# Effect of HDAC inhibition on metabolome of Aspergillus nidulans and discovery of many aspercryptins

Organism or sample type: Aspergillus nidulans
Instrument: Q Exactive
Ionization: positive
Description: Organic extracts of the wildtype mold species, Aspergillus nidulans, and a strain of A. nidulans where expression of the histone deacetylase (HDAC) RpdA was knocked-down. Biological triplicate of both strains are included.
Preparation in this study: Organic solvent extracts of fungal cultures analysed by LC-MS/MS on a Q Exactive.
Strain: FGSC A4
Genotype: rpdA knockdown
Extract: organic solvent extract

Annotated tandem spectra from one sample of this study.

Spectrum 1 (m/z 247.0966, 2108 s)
95.050 2
123.044 49 C7H7O2+ (loss of C7H8O2)
124.052 19 C7H8O2+•
125.060 79 C7H9O2+ (loss of C7H6O2)
137.060 2
189.091 7 C12H13O2+ (loss of C2H2O2)
201.055 2
201.091 3
219.065 2
228.074 5
229.050 21
229.086 6 C14H13O3+ (loss of H2O)
247.096 100 precursor
Call: C14H15O4+; most likely C14H14O4 as [M+H]+. No structure assigned. Estimated probability 0.99.

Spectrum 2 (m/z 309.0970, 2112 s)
109.029 100 C6H5O2+
113.060 4
123.044 5 C7H7O2+ (loss of C8H10O5)
141.055 40 C7H9O3+ (loss of C8H8O4)
169.050 67 C8H9O4+ (loss of C7H8O3)
170.053 2
195.029 4 C9H7O5+ (loss of C6H10O2)
209.044 13 C10H9O5+ (loss of C5H8O2)
231.065 13 C13H11O4+ (loss of C2H6O3)
233.081 2
247.096 2
249.076 4 C13H13O5+ (loss of C2H4O2)
259.060 17 C14H11O5+ (loss of CH6O2)
262.144 5
263.091 2
273.039 4
275.091 4
277.071 3
291.050 3
Call: The ion is C15H17O7+. Estimated probability 1.00.

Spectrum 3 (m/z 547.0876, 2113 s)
245.045 18 C13H9O5+
259.060 6 C14H11O5+
273.039 10 C14H9O6+
275.055 12 C14H11O6+
287.055 3
301.034 16 C15H9O7+
319.045 12 C15H11O8+
333.076 7 C20H13O5+
334.083 7
365.066 3
455.075 2
473.087 5 C26H17O9+ (loss of C2H2O3)
483.072 3
501.082 17 C27H17O10+ (loss of CH2O2)
515.098 6
519.092 13 C27H19O11+ (loss of CO)
529.077 100 C28H17O11+ (loss of H2O)
530.080 6
547.087 10 precursor
Call: C28H19O12+; most likely C28H18O12 as [M+H]+. No structure assigned. Estimated probability 0.99.
Candidates for C28H18O12 [M+H]+, with the chance of each: Ustilaginoidin C, O=c1cc(CO)oc2cc3c(-c4c(O)cc(O)c5c(O)c6c(=O)cc(CO)oc6cc45)c(O)cc(O)c3c(O)c12: 7% | Verrulactone B, COc1cc(O)c2c(=O)oc3c(-c4c(O)c(O)cc5oc(=O)c6c(O)cc(OC)cc6c45)c(O)c(O)cc3c2c1: 7% | Cc1cc(O)c2c(O)c3c(O)c(O)c(=O)c(-c4c(=O)cc(O)c5c(O)c6c(O)cc(CO)oc6cc45)c3cc2o1 (in silico): 6% | something else: 80%

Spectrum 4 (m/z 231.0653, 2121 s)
62.061 4
105.019 6 C3H5O4+ (loss of C10H6)
109.102 4
111.044 4 C6H7O2+ (loss of C7H4O2)
115.039 3
129.018 11 C5H5O4+ (loss of C8H6)
129.055 10
133.050 18
139.003 3
147.065 10
157.013 3
157.050 72
158.053 3
171.102 4
173.117 3
189.091 2
195.138 3
202.058 3
203.070 8 C12H11O3+ (loss of CO)
213.055 3
213.149 3
231.065 100 precursor
Call: Precursor ion composition C13H11O4+; no structure assigned.

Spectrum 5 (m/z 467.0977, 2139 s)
178.063 47 C10H10O3+•
179.071 8 C10H11O3+
245.081 6 C14H13O4+
245.139 5
257.081 11 C15H13O4+
269.081 24 C16H13O4+ (loss of C8H6O6)
273.076 8 C15H13O5+ (loss of C9H6O5)
287.091 6 C16H15O5+ (loss of C8H4O5)
289.034 18 C14H9O7+ (loss of C10H10O3)
297.076 6 C17H13O5+ (loss of C7H6O5)
311.055 5
315.086 17 C17H15O6+ (loss of C7H4O4)
375.086 5 C22H15O6+ (loss of C2H4O4)
389.102 7 C23H17O6+ (loss of CH2O4)
393.097 11
403.081 7 C23H15O7+ (loss of CH2O2 + H2O)
407.112 5
421.092 100 C23H17O8+ (loss of CH2O2)
422.095 6
437.087 5
449.087 97 C24H17O9+ (loss of H2O)
450.090 8
Call: C24H19O10+; most likely C24H18O10 as [M+H]+. No structure assigned. Estimated probability 0.94.

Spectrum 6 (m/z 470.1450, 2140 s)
165.055 2
178.063 100 C10H10O3+•
179.070 83 C10H11O3+
213.149 4
214.152 4
249.039 2
275.055 84
276.062 6
299.091 11 C17H15O5+ (loss of C7H9NO4)
300.099 4
315.086 3
435.107 4
451.093 2
453.118 22 C24H21O9+ (loss of NH3)
Call: C24H24NO9+; most likely C24H20O9 as [M+NH4]+. No structure assigned. Estimated probability 0.94.

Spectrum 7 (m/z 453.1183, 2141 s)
178.063 100 C10H10O3+•
179.071 43 C10H11O3+
249.040 3
271.096 2
275.055 64 C14H11O6+ (loss of C10H10O3)
276.063 6
299.091 9 C17H15O5+ (loss of C7H6O4)
300.099 4
315.086 3
424.112 3
435.107 6 C24H19O8+ (loss of H2O)
453.115 7 precursor
Call: The ion is C24H21O9+. Estimated probability 0.98. Possibly an in-source product of 6.

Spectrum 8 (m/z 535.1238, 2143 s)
245.045 7 C13H9O5+
258.052 27 C14H10O5+•
259.060 10 C14H11O5+
273.039 14
274.047 7
275.055 10 C14H11O6+
287.055 20 C15H11O6+
288.058 21
367.081 19
379.081 10
395.076 50 C21H15O8+ (loss of C7H8O3)
396.084 58 C21H16O8+•
397.092 100 C21H17O8+ (loss of C7H6O3)
410.059 6
481.092 6 C28H17O8+ (loss of 3 H2O)
489.117 7
491.134 25 C27H23O9+ (loss of CO2)
499.102 16 C28H19O9+ (loss of 2 H2O)
500.106 7
516.101 6
517.113 31 C28H21O10+ (loss of H2O)
535.123 42 precursor
Call: C28H23O11+; most likely C28H22O11 as [M+H]+. No structure assigned. Estimated probability 0.96.

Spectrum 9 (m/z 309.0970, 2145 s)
109.029 100 C6H5O2+
113.060 4 C6H9O2+ (loss of C9H8O5)
123.044 5 C7H7O2+ (loss of C8H10O5)
139.039 3
141.055 40 C7H9O3+ (loss of C8H8O4)
169.050 65 C8H9O4+ (loss of C7H8O3)
209.044 13 C10H9O5+ (loss of C5H8O2)
231.065 9 C13H11O4+ (loss of C2H6O3)
249.076 4
259.060 21 C14H11O5+ (loss of CH6O2)
262.144 7
Call: The ion is C15H17O7+. Estimated probability 1.00.

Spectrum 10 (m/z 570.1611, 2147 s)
125.060 5 C7H9O2+
141.055 24 C7H9O3+
217.050 10 C12H9O4+
227.164 26
245.044 13 C13H9O5+
245.081 4
273.076 9 C15H13O5+
275.055 9 C14H11O6+
341.101 4
367.081 4 C20H15O7+
369.097 10 C20H17O7+
387.108 12 C20H19O8+ (loss of C8H9NO4)
461.123 10 C26H21O8+ (loss of C2H7NO4)
479.134 8 C26H23O9+ (loss of C2H5NO3)
489.118 14 C27H21O9+ (loss of CH7NO3)
507.129 64 C27H23O10+ (loss of CH5NO2)
511.066 40
517.113 6 C28H21O10+ (loss of 2 H2O + NH3)
525.139 4
535.124 30 C28H23O11+ (loss of H2O + NH3)
553.134 100 C28H25O12+ (loss of NH3)
554.137 7
Call: C28H28NO12+; most likely C28H24O12 as [M+NH4]+. No structure assigned. Estimated probability 0.99.

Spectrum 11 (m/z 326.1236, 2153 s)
109.029 54 C6H5O2+
141.055 31 C7H9O3+ (loss of C8H11NO4)
169.050 100 C8H9O4+ (loss of C7H11NO3)
187.060 2
209.044 23 C10H9O5+ (loss of C5H11NO2)
249.076 2
259.060 3
263.091 2
Call: The ion is C15H20NO7+. Estimated probability 1.00.

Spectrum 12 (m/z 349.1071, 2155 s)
259.112 4
272.083 2
275.107 3
285.091 2
287.107 61 C20H15O2+ (loss of CH2O3)
288.110 4
290.094 2
303.102 100 C20H15O3+ (loss of CH2O2)
304.105 8
305.117 23 C20H17O3+ (loss of CO2)
313.086 2
319.096 8 C20H15O4+ (loss of CH2O)
331.096 15 C21H15O4+ (loss of H2O)
349.107 10 precursor
Call: The ion is C21H17O5+. Estimated probability 0.99.
